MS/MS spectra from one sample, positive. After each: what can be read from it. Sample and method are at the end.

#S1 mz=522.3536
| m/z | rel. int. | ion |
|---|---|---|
| 184.0712 | 100 | C9H12O4+• |
| 339.2864 | 14 | C21H39O3+ |
| 104.1070 | 11 | C5H14NO+ |
| 341.3011 | 7 |  |
| 293.2063 | 7 |  |
| 522.3498 | 7 | C26H53NO7P+ (precursor) |
| 504.3376 | 5 |  |
| 340.2967 | 5 | C24H38N+ |
| 109.1042 | 5 |  |
| 505.4007 | 4 |  |
Call: Level 3: LPC 18:1 | C26H52NO7P | [M+H]+. Retention 396 s.

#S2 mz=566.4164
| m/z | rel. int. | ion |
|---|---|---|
| 425.3978 | 100 | C27H53O3+ |
| 426.4016 | 34 |  |
| 216.0597 | 14 |  |
| 155.0124 | 13 |  |
| 394.4007 | 12 | C26H52NO+ |
| 425.4730 | 10 |  |
| 311.1429 | 9 |  |
| 428.2523 | 8 |  |
| 213.8867 | 8 |  |
| 286.3138 | 8 |  |
Call: Lipid: LPE 24:0 (C29H60NO7P, [M+H]+). The spectrum gives chain length, not branching or attachment site. Retention 561 s.

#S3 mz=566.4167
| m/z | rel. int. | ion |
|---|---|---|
| 425.3951 | 100 | C27H53O3+ |
| 426.4037 | 24 |  |
| 394.4004 | 21 | C26H52NO+ |
| 155.0092 | 9 | C3H8O5P+ |
| 520.5815 | 9 |  |
| 216.0618 | 8 | C5H15NO6P+ |
| 313.2702 | 7 | C19H37O3+ |
| 395.4034 | 7 |  |
| 157.0110 | 6 |  |
| 512.1536 | 6 |  |
Call: Lipid: LPE 24:0 (C29H60NO7P, [M+H]+). The spectrum gives chain length, not branching or attachment site. Retention 576 s.

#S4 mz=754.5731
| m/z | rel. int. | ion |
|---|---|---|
| 184.0709 | 100 |  |
| 337.2727 | 37 | C21H37O3+ |
| 361.2705 | 35 | C23H37O3+ |
| 339.2864 | 26 | C21H39O3+ |
| 613.5617 | 19 |  |
| 189.1588 | 18 |  |
| 132.1049 | 17 |  |
| 164.0052 | 17 |  |
| 751.5858 | 16 |  |
| 135.1184 | 14 |  |
Call: The ion is best explained as C43H81NO7P+. Retention 652 s.

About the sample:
Sample origin: Homo sapiens
Mass spectrometer: maXis
Clinical group: cystic fibrosis
Treatment: culture in medium at set pH
Material: cystic fibrosis sputum
Dose: pH 5.5
Dataset: WinCF pH Experiment Dec 2015
